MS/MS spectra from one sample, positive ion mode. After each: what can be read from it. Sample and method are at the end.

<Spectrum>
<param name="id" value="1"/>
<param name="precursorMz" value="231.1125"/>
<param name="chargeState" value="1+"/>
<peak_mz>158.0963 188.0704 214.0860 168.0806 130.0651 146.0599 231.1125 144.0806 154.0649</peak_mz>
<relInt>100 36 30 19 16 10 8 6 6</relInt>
<annotation>"C11H12N+" "C11H10NO2+" "C13H12NO2+" "C12H10N+" "C9H8N+ indolylmethyl (quinolinium)" "C9H8NO+" "C13H15N2O2+ (precursor)" "C10H10N+" "C11H8N+"</annotation>
</Spectrum>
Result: [M+H]+ of Tetrahydroharman-3-carboxylic acid (C13H14N2O2); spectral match. CC1NC(C(=O)O)Cc2c1[nH]c1ccccc21. Belongs to Alkaloids and derivatives > Harmala alkaloids. It comes off at 46 s.

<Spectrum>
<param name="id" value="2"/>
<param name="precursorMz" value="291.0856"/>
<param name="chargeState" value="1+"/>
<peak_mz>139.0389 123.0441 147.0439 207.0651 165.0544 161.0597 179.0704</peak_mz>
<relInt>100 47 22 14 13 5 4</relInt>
<annotation>"C7H7O3+" "C7H7O2+" "C9H7O2+" "C11H11O4+" "C9H9O3+" "C10H9O2+" "C10H11O3+"</annotation>
</Spectrum>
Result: Putatively epicatechin (C15H14O6, [M+H]+): Oc1cc(O)c2c(c1)OC(c1ccc(O)c(O)c1)C(O)C2 Ambiguous: 3`,4,4`,5,7-Pentahydroxyflavan (Oc1cc(O)c2c(c1)OC(c1ccc(O)c(O)c1)CC2O) fits too. Belongs to Phenylpropanoids and polyketides > Flavonoids. It comes off at 49 s.

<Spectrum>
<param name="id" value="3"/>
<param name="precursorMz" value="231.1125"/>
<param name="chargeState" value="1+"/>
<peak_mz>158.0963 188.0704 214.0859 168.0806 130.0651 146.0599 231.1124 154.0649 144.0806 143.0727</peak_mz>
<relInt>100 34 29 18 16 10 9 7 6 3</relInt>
<annotation>"C11H12N+" "C11H10NO2+" "C13H12NO2+" "C12H10N+" "C9H8N+ indolylmethyl (quinolinium)" "C9H8NO+" "C13H15N2O2+ (precursor)" "C11H8N+" "C10H10N+" ""</annotation>
</Spectrum>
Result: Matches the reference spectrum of Tetrahydroharman-3-carboxylic acid. Formula C13H14N2O2, ion [M+H]+, structure CC1NC(C(=O)O)Cc2c1[nH]c1ccccc21. (Alkaloids and derivatives > Harmala alkaloids). It comes off at 52 s.

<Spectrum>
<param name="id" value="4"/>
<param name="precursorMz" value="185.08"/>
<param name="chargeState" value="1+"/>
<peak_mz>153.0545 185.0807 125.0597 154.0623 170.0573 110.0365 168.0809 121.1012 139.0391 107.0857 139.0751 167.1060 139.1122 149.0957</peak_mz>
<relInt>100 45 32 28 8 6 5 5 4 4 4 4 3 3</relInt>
<annotation>"C8H9O3+" "C9H13O4+ (precursor)" "C7H9O2+" "C8H10O3+•" "" "" "" "" "C7H7O3+" "" "" "" "" ""</annotation>
</Spectrum>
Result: [M+H]+, C9H12O4, COc1cc(O)cc(OC)c1OC, 3,4,5-Trimethoxyphenol [level 2]. Class: Phenols. It comes off at 54 s.

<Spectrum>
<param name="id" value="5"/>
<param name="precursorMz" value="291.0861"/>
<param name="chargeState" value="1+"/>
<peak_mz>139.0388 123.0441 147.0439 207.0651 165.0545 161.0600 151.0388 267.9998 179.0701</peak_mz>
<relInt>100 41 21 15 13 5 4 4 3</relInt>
<annotation>"C7H7O3+" "C7H7O2+" "C9H7O2+" "C11H11O4+" "C9H9O3+" "C10H9O2+" "C8H7O3+" "" "C10H11O3+"</annotation>
</Spectrum>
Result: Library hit: epicatechin; C15H14O6; [M+H]+; Oc1cc(O)c2c(c1)OC(c1ccc(O)c(O)c1)C(O)C2. The isomer 3`,4,4`,5,7-Pentahydroxyflavan (Oc1cc(O)c2c(c1)OC(c1ccc(O)c(O)c1)CC2O) fits about as well. Compound class: Phenylpropanoids and polyketides / Flavonoids. It comes off at 55 s.

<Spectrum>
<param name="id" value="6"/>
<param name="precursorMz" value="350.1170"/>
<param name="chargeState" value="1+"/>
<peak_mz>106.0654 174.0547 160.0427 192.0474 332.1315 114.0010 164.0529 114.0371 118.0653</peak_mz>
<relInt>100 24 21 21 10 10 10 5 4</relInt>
<annotation>"C7H8N+ (piece *C(N)c1ccccc1)" "C10H8NO2+" "C6H10NO2S+" "C10H10NOS+" "" "C4H4NOS+" "C9H10NS+" "C5H8NS+" "C8H8N+"</annotation>
</Spectrum>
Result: Putatively Ampicillin (C16H19N3O4S, [M+H]+): CC1(C)SC2C(NC(=O)C(N)c3ccccc3)C(=O)N2C1C(=O)O. Class: Lactams. It comes off at 57 s.

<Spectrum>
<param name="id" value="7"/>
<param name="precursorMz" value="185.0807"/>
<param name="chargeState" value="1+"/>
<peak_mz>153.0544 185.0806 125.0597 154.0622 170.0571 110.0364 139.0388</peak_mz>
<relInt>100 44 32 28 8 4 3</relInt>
<annotation>"C8H9O3+" "C9H13O4+ (precursor)" "C7H9O2+" "C8H10O3+•" "" "" "C7H7O3+"</annotation>
</Spectrum>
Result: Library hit: 3,4,5-Trimethoxyphenol; C9H12O4; [M+H]+; COc1cc(O)cc(OC)c1OC. Compound class: Benzenoids > Phenols. It comes off at 60 s.

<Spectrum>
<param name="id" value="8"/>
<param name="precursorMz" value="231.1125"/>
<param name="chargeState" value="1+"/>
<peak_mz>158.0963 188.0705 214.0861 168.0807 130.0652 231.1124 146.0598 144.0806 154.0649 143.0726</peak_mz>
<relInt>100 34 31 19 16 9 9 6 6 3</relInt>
<annotation>"C11H12N+" "C11H10NO2+" "C13H12NO2+" "C12H10N+" "C9H8N+ indolylmethyl (quinolinium)" "C13H15N2O2+ (precursor)" "C9H8NO+" "C10H10N+" "C11H8N+" ""</annotation>
</Spectrum>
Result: Level 2: Tetrahydroharman-3-carboxylic acid | C13H14N2O2 | [M+H]+ | CC1NC(C(=O)O)Cc2c1[nH]c1ccccc21. (Alkaloids and derivatives / Harmala alkaloids). It comes off at 64 s.

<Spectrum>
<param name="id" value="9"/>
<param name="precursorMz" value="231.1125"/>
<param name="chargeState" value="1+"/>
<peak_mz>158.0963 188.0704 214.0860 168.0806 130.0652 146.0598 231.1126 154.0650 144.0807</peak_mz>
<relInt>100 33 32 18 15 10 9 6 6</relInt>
<annotation>"C11H12N+" "C11H10NO2+" "C13H12NO2+" "C12H10N+" "C9H8N+ indolylmethyl (quinolinium)" "C9H8NO+" "C13H15N2O2+ (precursor)" "C11H8N+" "C10H10N+"</annotation>
</Spectrum>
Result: C13H14N2O2, seen as [M+H]+. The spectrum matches Tetrahydroharman-3-carboxylic acid, C(=O)(O)C1Cc2c([nH]c3ccccc23)C(C)N1 (MSI level 2). Belongs to Alkaloids and derivatives / Harmala alkaloids. It comes off at 70 s.

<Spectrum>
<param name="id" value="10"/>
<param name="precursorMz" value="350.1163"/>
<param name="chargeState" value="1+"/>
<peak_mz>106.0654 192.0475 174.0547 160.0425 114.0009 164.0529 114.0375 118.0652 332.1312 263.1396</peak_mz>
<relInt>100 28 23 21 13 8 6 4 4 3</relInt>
<annotation>"C7H8N+ (piece *C(N)c1ccccc1)" "C10H10NOS+" "C10H8NO2+" "C6H10NO2S+" "C4H4NOS+" "C9H10NS+" "C5H8NS+" "C8H8N+" "" ""</annotation>
</Spectrum>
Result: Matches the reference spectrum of Ampicillin. Formula C16H19N3O4S, ion [M+H]+, structure CC1(C)SC2C(NC(=O)C(N)c3ccccc3)C(=O)N2C1C(=O)O. Compound class: Organoheterocyclic compounds / Lactams. It comes off at 71 s.

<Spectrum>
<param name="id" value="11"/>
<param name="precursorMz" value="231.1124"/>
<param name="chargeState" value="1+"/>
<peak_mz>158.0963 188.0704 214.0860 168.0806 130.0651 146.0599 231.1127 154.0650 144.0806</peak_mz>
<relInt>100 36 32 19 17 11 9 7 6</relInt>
<annotation>"C11H12N+" "C11H10NO2+" "C13H12NO2+" "C12H10N+" "C9H8N+ indolylmethyl (quinolinium)" "C9H8NO+" "C13H15N2O2+ (precursor)" "C11H8N+" "C10H10N+"</annotation>
</Spectrum>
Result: [M+H]+, C13H14N2O2, CC1NC(C(=O)O)Cc2c1[nH]c1ccccc21, Tetrahydroharman-3-carboxylic acid [level 2]. (Alkaloids and derivatives / Harmala alkaloids). It comes off at 76 s.

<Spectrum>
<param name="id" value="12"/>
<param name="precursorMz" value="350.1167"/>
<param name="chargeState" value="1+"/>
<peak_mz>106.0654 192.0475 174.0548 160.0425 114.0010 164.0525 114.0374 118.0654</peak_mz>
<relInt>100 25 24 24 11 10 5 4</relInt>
<annotation>"C7H8N+ (piece *C(N)c1ccccc1)" "C10H10NOS+" "C10H8NO2+" "C6H10NO2S+" "C4H4NOS+" "C9H10NS+" "C5H8NS+" "C8H8N+"</annotation>
</Spectrum>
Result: [M+H]+, C16H19N3O4S, CC1(C)SC2C(NC(=O)C(N)c3ccccc3)C(=O)N2C1C(=O)O, Ampicillin [level 2]. Class: Organoheterocyclic compounds > Lactams. It comes off at 77 s.

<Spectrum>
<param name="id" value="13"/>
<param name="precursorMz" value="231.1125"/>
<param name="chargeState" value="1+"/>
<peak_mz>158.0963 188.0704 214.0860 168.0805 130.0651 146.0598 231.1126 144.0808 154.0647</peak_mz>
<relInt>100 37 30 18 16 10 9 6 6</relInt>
<annotation>"C11H12N+" "C11H10NO2+" "C13H12NO2+" "C12H10N+" "C9H8N+ indolylmethyl (quinolinium)" "C9H8NO+" "C13H15N2O2+ (precursor)" "C10H10N+" "C11H8N+"</annotation>
</Spectrum>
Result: [M+H]+, C13H14N2O2, O=C(O)C1Cc2c([nH]c3ccccc23)C(C)N1, Tetrahydroharman-3-carboxylic acid [level 2]. Belongs to Harmala alkaloids. It comes off at 81 s.

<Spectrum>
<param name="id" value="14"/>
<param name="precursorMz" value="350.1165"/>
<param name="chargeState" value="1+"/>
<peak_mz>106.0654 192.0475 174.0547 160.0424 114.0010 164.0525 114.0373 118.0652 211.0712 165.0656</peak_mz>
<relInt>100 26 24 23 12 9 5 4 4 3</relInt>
<annotation>"C7H8N+ (piece *C(N)c1ccccc1)" "C10H10NOS+" "C10H8NO2+" "C6H10NO2S+" "C4H4NOS+" "C9H10NS+" "C5H8NS+" "C8H8N+" "C9H11N2O4+" "C8H9N2O2+"</annotation>
</Spectrum>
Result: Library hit: Ampicillin; C16H19N3O4S; [M+H]+; CC1(C)SC2C(NC(=O)C(N)c3ccccc3)C(=O)N2C1C(=O)O. Compound class: Lactams. It comes off at 87 s.

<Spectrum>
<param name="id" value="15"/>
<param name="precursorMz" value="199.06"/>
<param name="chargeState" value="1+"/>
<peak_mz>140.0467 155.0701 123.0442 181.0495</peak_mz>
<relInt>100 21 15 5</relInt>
<annotation>"C7H8O3+•" "C8H11O3+" "C7H7O2+" "C9H9O4+"</annotation>
</Spectrum>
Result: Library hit: Syringic acid; C9H10O5; [M+H]+; C(=O)(O)c1cc(OC)c(O)c(OC)c1. Compound class: Benzene and substituted derivatives. It comes off at 155 s.

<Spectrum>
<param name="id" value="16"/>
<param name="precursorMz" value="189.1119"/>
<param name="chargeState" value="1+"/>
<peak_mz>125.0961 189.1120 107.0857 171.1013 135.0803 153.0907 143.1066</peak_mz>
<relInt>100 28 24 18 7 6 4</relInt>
<annotation>"C8H13O+" "C9H17O4+ (precursor)" "C8H11+" "C9H15O3+" "C9H11O+" "C9H13O2+" "C8H15O2+"</annotation>
</Spectrum>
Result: C9H16O4, [M+H]+: Azelaic acid or an isomer (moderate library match). O=C(O)CCCCCCCC(=O)O. Compound class: Lipids and lipid-like molecules / Fatty Acyls. It comes off at 164 s.

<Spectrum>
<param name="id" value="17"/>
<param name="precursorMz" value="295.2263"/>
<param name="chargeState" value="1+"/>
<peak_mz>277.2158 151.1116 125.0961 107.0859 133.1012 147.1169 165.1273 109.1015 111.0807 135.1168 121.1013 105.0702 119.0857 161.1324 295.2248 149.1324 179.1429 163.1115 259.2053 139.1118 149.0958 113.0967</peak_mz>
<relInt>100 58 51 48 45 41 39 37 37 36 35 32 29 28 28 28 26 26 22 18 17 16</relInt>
<annotation>"C18H29O2+" "C10H15O+" "" "C8H11+" "C10H13+" "C11H15+" "C11H17O+" "C8H13+" "C7H11O+" "C10H15+" "" "C8H9+" "C9H11+" "C12H17+" "C18H31O3+ (precursor)" "C11H17+" "C12H19O+" "C11H15O+" "C18H27O+" "C9H15O+" "" ""</annotation>
</Spectrum>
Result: Level 3: C18H30O3 | [M+H]+ | FA 18:3;O or isomer. Belongs to fatty acid. It comes off at 221 s.

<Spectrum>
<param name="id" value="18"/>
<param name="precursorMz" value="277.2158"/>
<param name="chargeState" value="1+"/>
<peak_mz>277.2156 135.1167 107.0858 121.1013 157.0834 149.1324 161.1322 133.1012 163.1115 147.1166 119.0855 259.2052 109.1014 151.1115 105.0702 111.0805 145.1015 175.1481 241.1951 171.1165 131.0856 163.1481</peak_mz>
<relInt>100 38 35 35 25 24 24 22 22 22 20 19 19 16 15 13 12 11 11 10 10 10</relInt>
<annotation>"C18H29O2+ (precursor)" "C10H15+" "C8H11+" "" "" "C11H17+" "C12H17+" "C10H13+" "C11H15O+" "C11H15+" "C9H11+" "C18H27O+" "C8H13+" "C10H15O+" "C8H9+" "C7H11O+" "C11H13+" "C13H19+" "C18H25+" "" "" "C12H19+"</annotation>
</Spectrum>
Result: [M+H]+ of C18H28O2. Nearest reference: FA 18:4; the fit is partial. Compound class: fatty acid. May be an in-source fragment of scan 17. It comes off at 222 s.

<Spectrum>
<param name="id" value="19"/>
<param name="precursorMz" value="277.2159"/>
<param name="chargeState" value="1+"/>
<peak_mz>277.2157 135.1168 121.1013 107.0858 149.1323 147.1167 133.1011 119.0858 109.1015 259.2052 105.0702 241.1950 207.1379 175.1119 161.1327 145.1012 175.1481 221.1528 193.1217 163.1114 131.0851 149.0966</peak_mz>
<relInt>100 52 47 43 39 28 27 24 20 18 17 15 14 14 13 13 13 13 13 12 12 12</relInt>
<annotation>"C18H29O2+ (precursor)" "C10H15+" "" "C8H11+" "C11H17+" "C11H15+" "C10H13+" "C9H11+" "C8H13+" "C18H27O+" "C8H9+" "C18H25+" "C13H19O2+" "C12H15O+" "C12H17+" "C11H13+" "C13H19+" "C14H21O2+" "C12H17O2+" "C11H15O+" "C10H11+" "C10H13O+"</annotation>
</Spectrum>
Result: Level 3: C18H30O3 | [M+H-H2O]+ | FA 18:3;O or isomer. Compound class: fatty acid. It comes off at 238 s.

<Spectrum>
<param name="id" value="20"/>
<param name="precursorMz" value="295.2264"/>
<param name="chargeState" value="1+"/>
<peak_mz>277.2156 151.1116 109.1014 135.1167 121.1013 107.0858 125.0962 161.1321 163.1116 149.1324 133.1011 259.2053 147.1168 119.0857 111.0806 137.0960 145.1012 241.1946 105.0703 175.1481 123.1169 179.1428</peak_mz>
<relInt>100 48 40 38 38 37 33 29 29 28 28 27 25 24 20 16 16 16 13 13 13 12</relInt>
<annotation>"C18H29O2+" "C10H15O+" "C8H13+" "C10H15+" "" "C8H11+" "" "C12H17+" "C11H15O+" "C11H17+" "C10H13+" "C18H27O+" "C11H15+" "C9H11+" "C7H11O+" "C9H13O+" "C11H13+" "C18H25+" "C8H9+" "C13H19+" "C9H15+" "C12H19O+"</annotation>
</Spectrum>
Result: [M+H]+ of C18H30O3. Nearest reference: FA 18:3;O; the fit is partial. Belongs to fatty acid. It comes off at 254 s.

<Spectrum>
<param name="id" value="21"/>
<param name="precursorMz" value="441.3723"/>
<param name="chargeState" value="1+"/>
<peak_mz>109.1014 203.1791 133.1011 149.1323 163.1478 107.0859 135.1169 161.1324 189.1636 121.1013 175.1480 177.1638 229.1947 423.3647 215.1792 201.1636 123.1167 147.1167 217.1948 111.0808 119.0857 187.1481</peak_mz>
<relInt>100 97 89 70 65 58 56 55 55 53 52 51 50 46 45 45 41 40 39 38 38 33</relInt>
<annotation>"C8H13+" "C15H23+" "C10H13+" "C11H17+" "C12H19+" "C8H11+" "C10H15+" "C12H17+" "C14H21+" "" "C13H19+" "C13H21+" "C17H25+" "" "C16H23+" "C15H21+" "C9H15+" "C11H15+" "C16H25+" "C7H11O+" "C9H11+" "C14H19+"</annotation>
</Spectrum>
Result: [M+H]+, C30H48O2, CC1(C)C=CC2(C)CCC3(C)C(=CCC4C5(C)CCC(O)C(C)(CO)C5CCC43C)C2C1, Soyaspongenol C [level 2]. Belongs to Lipids and lipid-like molecules / Prenol lipids. It comes off at 257 s.

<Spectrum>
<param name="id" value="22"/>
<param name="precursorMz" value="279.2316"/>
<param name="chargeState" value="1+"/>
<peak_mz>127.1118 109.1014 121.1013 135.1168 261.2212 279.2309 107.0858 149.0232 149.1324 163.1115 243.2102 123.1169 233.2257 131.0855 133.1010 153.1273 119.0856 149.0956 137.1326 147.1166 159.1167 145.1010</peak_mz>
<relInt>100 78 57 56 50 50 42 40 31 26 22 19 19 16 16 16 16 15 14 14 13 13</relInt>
<annotation>"C8H15O+" "C8H13+" "" "C10H15+" "C18H29O+" "C18H31O2+ (precursor)" "C8H11+" "" "C11H17+" "C11H15O+" "C18H27+" "C9H15+" "C17H29+" "C10H11+" "C10H13+" "C10H17O+" "C9H11+" "C10H13O+" "C10H17+" "C11H15+" "" "C11H13+"</annotation>
</Spectrum>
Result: Formula only (level 4): C18H30O2, [M+H]+. It comes off at 267 s.

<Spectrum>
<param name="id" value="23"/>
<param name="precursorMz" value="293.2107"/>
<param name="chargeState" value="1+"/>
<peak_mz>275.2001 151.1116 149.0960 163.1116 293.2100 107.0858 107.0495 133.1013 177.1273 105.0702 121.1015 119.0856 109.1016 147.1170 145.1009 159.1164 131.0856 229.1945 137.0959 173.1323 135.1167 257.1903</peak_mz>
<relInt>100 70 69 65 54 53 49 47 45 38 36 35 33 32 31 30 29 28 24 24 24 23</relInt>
<annotation>"C18H27O2+" "C10H15O+" "C10H13O+" "C11H15O+" "C18H29O3+ (precursor)" "C8H11+" "" "C10H13+" "C12H17O+" "C8H9+" "" "C9H11+" "C8H13+" "C11H15+" "C11H13+" "C12H15+" "C10H11+" "" "" "C13H17+" "C10H15+" "C18H25O+"</annotation>
</Spectrum>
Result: Level 3: C18H28O3 | [M+H]+ | 8-[3-oxo-2-[(E)-pent-2-enyl]cyclopenten-1-yl]octanoic acid or isomer | CCC=CCC1=C(CCCCCCCC(=O)O)CCC1=O. (Lipids and lipid-like molecules / Fatty Acyls). It comes off at 267 s.

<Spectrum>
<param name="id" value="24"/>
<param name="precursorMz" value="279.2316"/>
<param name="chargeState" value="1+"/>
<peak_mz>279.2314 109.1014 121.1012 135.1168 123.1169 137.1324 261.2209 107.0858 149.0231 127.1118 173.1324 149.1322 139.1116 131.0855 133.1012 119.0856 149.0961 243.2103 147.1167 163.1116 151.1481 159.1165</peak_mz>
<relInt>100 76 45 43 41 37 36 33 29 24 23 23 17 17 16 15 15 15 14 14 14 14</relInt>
<annotation>"C18H31O2+ (precursor)" "C8H13+" "" "C10H15+" "C9H15+" "C10H17+" "C18H29O+" "C8H11+" "" "" "" "C11H17+" "" "C10H11+" "C10H13+" "C9H11+" "" "C18H27+" "C11H15+" "C11H15O+" "C11H19+" ""</annotation>
</Spectrum>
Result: Level 3: C18H30O2 | [M+H]+ | FA 18:3 or isomer. Double-bond position and branching are not determined. Compound class: fatty acid. It comes off at 286 s.

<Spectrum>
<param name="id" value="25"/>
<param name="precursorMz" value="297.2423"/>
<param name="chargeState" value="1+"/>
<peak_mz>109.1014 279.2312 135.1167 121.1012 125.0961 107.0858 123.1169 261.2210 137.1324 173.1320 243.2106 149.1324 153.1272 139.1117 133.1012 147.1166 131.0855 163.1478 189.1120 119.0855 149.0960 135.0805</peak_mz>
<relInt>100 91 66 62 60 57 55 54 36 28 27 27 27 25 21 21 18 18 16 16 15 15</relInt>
<annotation>"C8H13+" "C18H31O2+" "C10H15+" "" "C8H13O+" "C8H11+" "C9H15+" "C18H29O+" "C10H17+" "" "C18H27+" "C11H17+" "C10H17O+" "C9H15O+" "C10H13+" "C11H15+" "C10H11+" "C12H19+" "" "" "C10H13O+" ""</annotation>
</Spectrum>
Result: [M+H]+ of C18H32O3. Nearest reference: FA 18:2;O; the fit is partial. (fatty acid). It comes off at 286 s.

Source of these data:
Listed for the study as a whole: Homo sapiens, Felis catus
MS platform: qExactive
Study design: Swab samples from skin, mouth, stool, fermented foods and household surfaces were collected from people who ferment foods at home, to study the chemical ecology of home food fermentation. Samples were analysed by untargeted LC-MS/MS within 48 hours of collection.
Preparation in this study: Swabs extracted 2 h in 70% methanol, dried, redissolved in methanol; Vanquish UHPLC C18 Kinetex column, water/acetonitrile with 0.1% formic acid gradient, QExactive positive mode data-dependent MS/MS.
Extract: 70% methanol swab extract
Method: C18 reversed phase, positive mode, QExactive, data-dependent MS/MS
Data set: Fermentation Festival Samples GNPS
Keywords: Fermentation
